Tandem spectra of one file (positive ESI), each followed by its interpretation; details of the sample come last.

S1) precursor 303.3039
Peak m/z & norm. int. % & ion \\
303.3041 & 100 & C22H39+ (precursor) \\
261.2573 & 3 & C19H33+ \\
247.2417 & 6 & C18H31+ \\
235.2416 & 1 &  \\
233.2260 & 5 & C17H29+ \\
221.2260 & 3 & C16H29+ \\
219.2104 & 5 & C16H27+ \\
207.2102 & 2 & C15H27+ \\
205.1949 & 6 & C15H25+ \\
193.1949 & 1 &  \\
191.1792 & 7 & C14H23+ \\
179.1793 & 1 &  \\
177.1636 & 10 & C13H21+ \\
165.1635 & 2 &  \\
163.1479 & 17 & C12H19+ \\
151.1480 & 3 & C11H19+ \\
149.1323 & 29 & C11H17+ \\
137.1324 & 4 & C10H17+ \\
135.1167 & 40 & C10H15+ \\
123.1167 & 8 & C9H15+ \\
121.1011 & 29 & C9H13+ \\
111.1168 & 2 & C8H15+ \\
109.1011 & 13 & C8H13+ \\
107.0855 & 12 & C8H11+ \\
97.1012 & 4 & C7H13+ \\
95.0855 & 16 & C7H11+ \\
93.0699 & 9 & C7H9+ \\
What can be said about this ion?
The ion is C22H39+. It comes off at 2447 s.
Possible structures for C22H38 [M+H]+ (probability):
  CCC=CCC=CCC=CCC=CCCCCCCCCC (in silico) 11%
  not listed 89%

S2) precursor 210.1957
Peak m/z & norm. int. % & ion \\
210.1947 & 21 & C12H24N3+ (precursor) \\
193.1694 & 9 & C12H21N2+ \\
192.1377 & 7 &  \\
178.1222 & 3 &  \\
168.1378 & 5 &  \\
168.1015 & 2 &  \\
167.1538 & 2 &  \\
164.1065 & 9 &  \\
153.1383 & 100 & C9H17N2+ \\
153.1084 & 2 &  \\
152.1068 & 3 &  \\
151.1228 & 7 & C9H15N2+ \\
150.1273 & 5 & C10H16N+ \\
150.0908 & 5 &  \\
149.1195 & 9 &  \\
148.1116 & 7 &  \\
138.1273 & 23 & C9H16N+ \\
136.1119 & 3 &  \\
113.1072 & 8 & C6H13N2+ \\
98.0963 & 11 & C6H12N+ \\
96.0806 & 4 &  \\
What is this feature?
Ion C12H24N3+, likely [M+H]+ of C12H23N3; structure open. It comes off at 2458 s.

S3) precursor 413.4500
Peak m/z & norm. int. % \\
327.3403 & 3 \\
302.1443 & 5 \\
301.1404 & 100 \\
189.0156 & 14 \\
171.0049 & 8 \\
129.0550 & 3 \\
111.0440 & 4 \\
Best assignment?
Not annotated. It comes off at 2605 s.

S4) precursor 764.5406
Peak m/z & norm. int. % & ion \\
747.6091 & 46 &  \\
746.6010 & 100 &  \\
744.8229 & 7 &  \\
735.3042 & 12 &  \\
734.6047 & 21 &  \\
732.8949 & 12 &  \\
729.4089 & 24 &  \\
722.6278 & 7 &  \\
706.6503 & 15 &  \\
705.8085 & 49 &  \\
704.8060 & 33 &  \\
701.7174 & 8 &  \\
679.5472 & 26 &  \\
678.4417 & 9 &  \\
666.7555 & 32 &  \\
644.8859 & 12 &  \\
640.8057 & 9 &  \\
623.6659 & 64 &  \\
604.3691 & 13 &  \\
579.5323 & 78 & C37H71O4+ \\
577.7168 & 7 &  \\
571.8239 & 8 &  \\
570.3835 & 12 &  \\
539.4463 & 10 &  \\
525.5251 & 7 & C34H69O3+ \\
500.0320 & 8 &  \\
481.2348 & 10 &  \\
438.1452 & 9 &  \\
437.2853 & 28 &  \\
435.3892 & 20 &  \\
409.1107 & 24 &  \\
375.3740 & 11 &  \\
373.3972 & 14 &  \\
371.3630 & 10 &  \\
186.1062 & 17 &  \\
184.1424 & 21 &  \\
What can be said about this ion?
[M+H]+ of PS 34:0, C40H78NO10P (rule-based lipid annotation). It comes off at 2723 s.

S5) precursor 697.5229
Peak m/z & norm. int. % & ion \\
697.5249 & 4 & C37H75N2NaO6P+ (precursor) \\
638.4515 & 47 & C34H66NNaO6P+ \\
514.4583 & 100 & C32H61NNaO2+ \\
492.4771 & 3 &  \\
474.4667 & 3 &  \\
146.9816 & 16 & C2H5NaO4P+ \\
Best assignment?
[M+Na]+ of SM 32:1;O2, C37H75N2O6P. It comes off at 2807 s.

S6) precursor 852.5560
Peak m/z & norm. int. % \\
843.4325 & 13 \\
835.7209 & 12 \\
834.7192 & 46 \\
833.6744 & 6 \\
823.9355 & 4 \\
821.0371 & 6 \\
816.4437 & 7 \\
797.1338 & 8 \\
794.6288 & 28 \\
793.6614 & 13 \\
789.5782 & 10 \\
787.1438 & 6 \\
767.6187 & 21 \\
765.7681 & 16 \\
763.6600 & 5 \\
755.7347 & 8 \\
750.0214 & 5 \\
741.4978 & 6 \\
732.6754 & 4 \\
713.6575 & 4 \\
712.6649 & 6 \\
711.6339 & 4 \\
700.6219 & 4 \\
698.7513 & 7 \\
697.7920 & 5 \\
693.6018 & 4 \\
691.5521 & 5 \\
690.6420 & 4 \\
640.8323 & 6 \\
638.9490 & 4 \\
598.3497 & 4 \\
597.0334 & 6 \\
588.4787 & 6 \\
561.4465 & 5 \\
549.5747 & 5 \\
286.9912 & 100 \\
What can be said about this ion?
Unknown. It comes off at 2834 s.

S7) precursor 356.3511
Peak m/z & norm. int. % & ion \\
338.3411 & 88 & C22H44NO+ \\
326.3416 & 36 & C21H44NO+ \\
321.3158 & 8 & C22H41O+ \\
312.3622 & 7 & C21H46N+ \\
310.3458 & 19 & C21H44N+ \\
303.3028 & 11 &  \\
294.3148 & 100 & C20H40N+ \\
291.7230 & 4 &  \\
288.0631 & 3 &  \\
286.0092 & 11 &  \\
249.8923 & 4 &  \\
198.1797 & 5 &  \\
184.2050 & 4 & C12H26N+ \\
167.1433 & 7 & C11H19O+ \\
149.1333 & 5 &  \\
139.1119 & 5 & C9H15O+ \\
132.0466 & 3 &  \\
123.1163 & 5 & C9H15+ \\
112.0457 & 4 &  \\
109.1006 & 8 & C8H13+ \\
106.9479 & 4 &  \\
105.0794 & 7 &  \\
104.0788 & 16 &  \\
103.0751 & 38 & C5H11O2+ \\
100.1119 & 5 & C6H14N+ \\
97.1004 & 8 & C7H13+ \\
What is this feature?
Ion C22H46NO2+, likely [M+H]+ of C22H45NO2; structure open. It comes off at 2859 s.

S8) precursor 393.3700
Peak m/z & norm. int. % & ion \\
393.3752 & 8 & C26H49O2+ (precursor) \\
375.3607 & 12 & C26H47O+ \\
249.2211 & 9 & C17H29O+ \\
221.1897 & 8 & C15H25O+ \\
207.1741 & 13 & C14H23O+ \\
193.1585 & 11 & C13H21O+ \\
189.1635 & 11 & C14H21+ \\
183.1376 & 34 & C11H19O2+ \\
179.1791 & 23 & C13H23+ \\
179.1428 & 16 & C12H19O+ \\
175.1476 & 9 & C13H19+ \\
165.1634 & 25 & C12H21+ \\
165.1270 & 18 & C11H17O+ \\
163.1479 & 11 & C12H19+ \\
161.1320 & 11 & C12H17+ \\
155.1065 & 7 & C9H15O2+ \\
151.1479 & 39 & C11H19+ \\
151.1114 & 10 & C10H15O+ \\
150.0264 & 8 &  \\
149.1326 & 9 & C11H17+ \\
149.0232 & 9 &  \\
147.1166 & 11 & C11H15+ \\
141.0907 & 13 & C8H13O2+ \\
137.1322 & 85 & C10H17+ \\
137.0960 & 20 & C9H13O+ \\
135.1164 & 11 & C10H15+ \\
125.1324 & 8 & C9H17+ \\
123.1166 & 89 & C9H15+ \\
123.0804 & 11 & C8H11O+ \\
121.1009 & 14 & C9H13+ \\
113.0595 & 30 & C6H9O2+ \\
111.1167 & 28 & C8H15+ \\
109.1011 & 100 & C8H13+ \\
107.0855 & 13 & C8H11+ \\
97.1011 & 35 & C7H13+ \\
95.0855 & 76 & C7H11+ \\
What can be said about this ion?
Tentative composition C26H49O2+. It comes off at 2860 s.

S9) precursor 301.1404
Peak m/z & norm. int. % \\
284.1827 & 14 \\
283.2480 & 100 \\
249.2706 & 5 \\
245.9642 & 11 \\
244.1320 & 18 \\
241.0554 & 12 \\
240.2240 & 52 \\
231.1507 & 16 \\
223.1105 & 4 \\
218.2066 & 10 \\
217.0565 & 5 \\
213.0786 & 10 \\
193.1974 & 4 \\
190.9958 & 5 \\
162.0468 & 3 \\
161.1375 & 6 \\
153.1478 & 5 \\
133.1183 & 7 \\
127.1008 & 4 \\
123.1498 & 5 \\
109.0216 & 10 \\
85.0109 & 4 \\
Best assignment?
No annotation. It comes off at 2888 s.

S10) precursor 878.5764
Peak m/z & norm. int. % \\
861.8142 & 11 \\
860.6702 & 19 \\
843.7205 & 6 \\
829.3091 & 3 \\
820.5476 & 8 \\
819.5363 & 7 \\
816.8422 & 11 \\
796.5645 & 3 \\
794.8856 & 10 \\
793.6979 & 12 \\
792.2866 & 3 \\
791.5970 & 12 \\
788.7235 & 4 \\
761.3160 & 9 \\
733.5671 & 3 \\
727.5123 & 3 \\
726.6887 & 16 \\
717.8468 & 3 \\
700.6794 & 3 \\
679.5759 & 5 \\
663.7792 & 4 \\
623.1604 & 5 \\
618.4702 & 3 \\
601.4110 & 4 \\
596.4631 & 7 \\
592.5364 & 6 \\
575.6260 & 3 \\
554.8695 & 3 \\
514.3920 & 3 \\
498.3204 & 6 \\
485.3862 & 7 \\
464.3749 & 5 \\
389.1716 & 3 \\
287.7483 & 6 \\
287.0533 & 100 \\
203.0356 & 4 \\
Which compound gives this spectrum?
No annotation. It comes off at 2940 s.

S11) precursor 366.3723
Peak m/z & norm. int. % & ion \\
366.3731 & 100 & C24H48NO+ (precursor) \\
349.3465 & 43 & C24H45O+ \\
331.3359 & 39 & C24H43+ \\
282.2790 & 5 & C18H36NO+ \\
268.2635 & 5 & C17H34NO+ \\
254.2477 & 6 & C16H32NO+ \\
240.2319 & 5 & C15H30NO+ \\
226.2164 & 7 & C14H28NO+ \\
212.2008 & 6 & C13H26NO+ \\
198.1852 & 6 & C12H24NO+ \\
191.1793 & 5 & C14H23+ \\
184.1695 & 7 & C11H22NO+ \\
177.1637 & 7 & C13H21+ \\
170.1539 & 7 & C10H20NO+ \\
167.1430 & 4 & C11H19O+ \\
163.1480 & 10 & C12H19+ \\
156.1383 & 8 & C9H18NO+ \\
153.1274 & 5 & C10H17O+ \\
149.1325 & 14 & C11H17+ \\
142.1226 & 10 & C8H16NO+ \\
139.1116 & 6 & C9H15O+ \\
137.1325 & 5 & C10H17+ \\
135.1168 & 16 & C10H15+ \\
128.1069 & 12 & C7H14NO+ \\
125.1325 & 8 & C9H17+ \\
125.0961 & 6 & C8H13O+ \\
123.1168 & 9 & C9H15+ \\
121.1012 & 11 & C9H13+ \\
114.0913 & 14 & C6H12NO+ \\
111.1169 & 16 & C8H15+ \\
111.0805 & 8 & C7H11O+ \\
109.1012 & 14 & C8H13+ \\
100.0757 & 9 & C5H10NO+ \\
97.1012 & 23 & C7H13+ \\
97.0648 & 5 & C6H9O+ \\
95.0856 & 16 & C7H11+ \\
Annotation?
Ion C24H48NO+, likely [M+H]+ of C24H47NO; structure open. It comes off at 2948 s.

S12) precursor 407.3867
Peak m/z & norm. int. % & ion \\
407.3870 & 26 & C27H51O2+ (precursor) \\
389.3771 & 19 & C27H49O+ \\
361.3827 & 12 & C26H49+ \\
239.2003 & 9 & C15H27O2+ \\
221.1895 & 12 & C15H25O+ \\
211.1689 & 11 & C13H23O2+ \\
207.1738 & 13 & C14H23O+ \\
197.1533 & 19 & C12H21O2+ \\
193.1950 & 16 & C14H25+ \\
193.1587 & 13 & C13H21O+ \\
183.1378 & 17 & C11H19O2+ \\
179.1792 & 17 & C13H23+ \\
179.1428 & 24 & C12H19O+ \\
169.1221 & 19 & C10H17O2+ \\
165.1636 & 24 & C12H21+ \\
165.1272 & 21 & C11H17O+ \\
155.1064 & 41 & C9H15O2+ \\
151.1480 & 50 & C11H19+ \\
151.1116 & 22 & C10H15O+ \\
149.1321 & 11 & C11H17+ \\
141.0907 & 25 & C8H13O2+ \\
137.1323 & 65 & C10H17+ \\
137.0959 & 31 & C9H13O+ \\
127.0752 & 28 & C7H11O2+ \\
125.1324 & 10 & C9H17+ \\
123.1166 & 76 & C9H15+ \\
123.0804 & 30 & C8H11O+ \\
121.1010 & 12 & C9H13+ \\
113.0596 & 100 & C6H9O2+ \\
111.1168 & 21 & C8H15+ \\
111.0803 & 12 & C7H11O+ \\
109.1011 & 71 & C8H13+ \\
109.0647 & 14 & C7H9O+ \\
97.1011 & 26 & C7H13+ \\
95.0855 & 45 & C7H11+ \\
95.0492 & 10 & C6H7O+ \\
Best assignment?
The ion is C27H51O2+. It comes off at 2958 s.

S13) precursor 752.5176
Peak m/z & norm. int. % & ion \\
569.4522 & 21 &  \\
547.4709 & 28 &  \\
476.3129 & 2 &  \\
439.2207 & 7 & C21H37NaO6P+ \\
237.2206 & 7 & C16H29O+ \\
227.1998 & 2 &  \\
219.2102 & 2 &  \\
184.0729 & 9 &  \\
149.1324 & 2 &  \\
146.9814 & 100 & C2H5NaO4P+ \\
137.1321 & 2 &  \\
135.1165 & 5 & C10H15+ \\
123.1166 & 3 &  \\
121.1010 & 6 & C9H13+ \\
109.1010 & 3 &  \\
97.1012 & 3 &  \\
95.0854 & 5 & C7H11+ \\
Which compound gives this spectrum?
The ion is C40H76NNaO8P+. Class: Glycerophospholipids. It comes off at 2995 s.

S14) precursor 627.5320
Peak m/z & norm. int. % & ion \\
627.5333 & 100 & C41H71O4+ (precursor) \\
339.2880 & 4 & C21H39O3+ \\
314.3412 & 4 &  \\
271.2408 & 6 & C20H31+ \\
265.2520 & 21 & C18H33O+ \\
247.2416 & 9 & C18H31+ \\
187.1480 & 4 & C14H19+ \\
177.1633 & 24 & C13H21+ \\
175.1475 & 5 & C13H19+ \\
173.1320 & 5 & C13H17+ \\
165.1633 & 5 & C12H21+ \\
163.1476 & 10 & C12H19+ \\
161.1321 & 4 & C12H17+ \\
159.1165 & 4 & C12H15+ \\
151.1478 & 6 & C11H19+ \\
149.1322 & 14 & C11H17+ \\
147.1164 & 5 & C11H15+ \\
145.1006 & 4 & C11H13+ \\
137.1322 & 6 & C10H17+ \\
135.1165 & 33 & C10H15+ \\
133.1011 & 8 & C10H13+ \\
131.0854 & 5 & C10H11+ \\
125.0959 & 5 & C8H13O+ \\
123.1166 & 13 & C9H15+ \\
121.1010 & 45 & C9H13+ \\
119.0854 & 8 & C9H11+ \\
113.0957 & 4 & C7H13O+ \\
111.1167 & 10 & C8H15+ \\
109.1011 & 36 & C8H13+ \\
107.0854 & 34 & C8H11+ \\
105.0697 & 9 & C8H9+ \\
99.0802 & 4 & C6H11O+ \\
97.1011 & 19 & C7H13+ \\
95.0854 & 62 & C7H11+ \\
93.0698 & 43 & C7H9+ \\
91.0541 & 12 & C7H7+ \\
Identity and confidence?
Ion C41H71O4+, likely [M+H-H2O]+ of C41H72O5; structure open. It comes off at 3031 s.

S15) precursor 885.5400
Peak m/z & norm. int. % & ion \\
625.5154 & 7 &  \\
603.5339 & 24 &  \\
283.0184 & 100 & C6H13NaO9P+ \\
265.0081 & 2 &  \\
What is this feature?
Ion C45H83NaO13P+, likely [M+Na]+ of C45H83O13P; structure open. It comes off at 3092 s.

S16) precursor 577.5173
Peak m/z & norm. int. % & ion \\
577.5186 & 100 & C37H69O4+ (precursor) \\
465.2538 & 1 &  \\
267.2676 & 2 & C18H35O+ \\
265.2521 & 13 & C18H33O+ \\
249.2581 & 1 &  \\
247.2417 & 5 & C18H31+ \\
239.2367 & 9 & C16H31O+ \\
237.2210 & 6 & C16H29O+ \\
221.2258 & 1 &  \\
219.2105 & 5 & C16H27+ \\
179.1787 & 1 &  \\
177.1632 & 2 &  \\
165.1634 & 3 & C12H21+ \\
163.1479 & 4 & C12H19+ \\
153.1270 & 1 &  \\
151.1478 & 4 & C11H19+ \\
149.1323 & 9 & C11H17+ \\
139.1114 & 4 & C9H15O+ \\
137.1324 & 10 & C10H17+ \\
135.1167 & 18 & C10H15+ \\
125.1325 & 2 & C9H17+ \\
125.0959 & 2 & C8H13O+ \\
123.1167 & 16 & C9H15+ \\
121.1011 & 19 & C9H13+ \\
113.0963 & 1 &  \\
111.1168 & 9 & C8H15+ \\
111.0807 & 1 &  \\
109.1012 & 28 & C8H13+ \\
107.0854 & 4 & C8H11+ \\
99.0803 & 2 & C6H11O+ \\
97.1012 & 20 & C7H13+ \\
97.0648 & 1 &  \\
95.0855 & 43 & C7H11+ \\
93.0699 & 4 & C7H9+ \\
What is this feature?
The ion is C37H69O4+. It comes off at 3108 s.

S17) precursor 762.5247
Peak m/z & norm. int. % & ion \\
665.4529 & 8 & C38H66O7P+ \\
578.5211 & 38 &  \\
577.5144 & 3 &  \\
186.0778 & 2 &  \\
185.0767 & 13 &  \\
184.0729 & 100 & C5H15NO4P+ \\
95.0857 & 2 &  \\
What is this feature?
Ion C40H77NO10P+, likely [M+H]+ of C40H76NO10P; structure open. It comes off at 3166 s.

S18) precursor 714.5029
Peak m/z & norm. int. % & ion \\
573.4866 & 22 & C37H65O4+ \\
337.2730 & 4 &  \\
311.2574 & 8 & C19H35O3+ \\
306.2784 & 4 &  \\
280.2630 & 4 &  \\
263.2360 & 2 &  \\
245.2257 & 2 &  \\
237.2207 & 5 & C16H29O+ \\
219.2105 & 4 &  \\
184.0730 & 100 & C5H15NO4P+ \\
163.1478 & 3 &  \\
161.1323 & 2 &  \\
149.1322 & 5 & C11H17+ \\
147.1168 & 3 &  \\
137.1324 & 4 & C10H17+ \\
135.1166 & 12 & C10H15+ \\
133.1009 & 4 &  \\
124.9996 & 5 & C2H6O4P+ \\
123.1166 & 8 & C9H15+ \\
121.1010 & 15 & C9H13+ \\
119.0854 & 3 &  \\
111.1166 & 2 &  \\
111.0802 & 4 & C7H11O+ \\
109.1011 & 12 & C8H13+ \\
107.0854 & 6 & C8H11+ \\
105.0698 & 2 &  \\
97.1011 & 7 & C7H13+ \\
95.0854 & 23 & C7H11+ \\
93.0698 & 7 & C7H9+ \\
91.0543 & 3 &  \\
What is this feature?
The ion is C39H73NO8P+. It comes off at 3185 s.

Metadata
Species: Homo sapiens
MS platform: LTQ Orbitrap Velos
Extract: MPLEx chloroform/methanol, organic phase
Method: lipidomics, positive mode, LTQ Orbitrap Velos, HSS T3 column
Time: 0 h
Material: primary human airway epithelial cells
Treatment: icMERS-CoV infection
Project: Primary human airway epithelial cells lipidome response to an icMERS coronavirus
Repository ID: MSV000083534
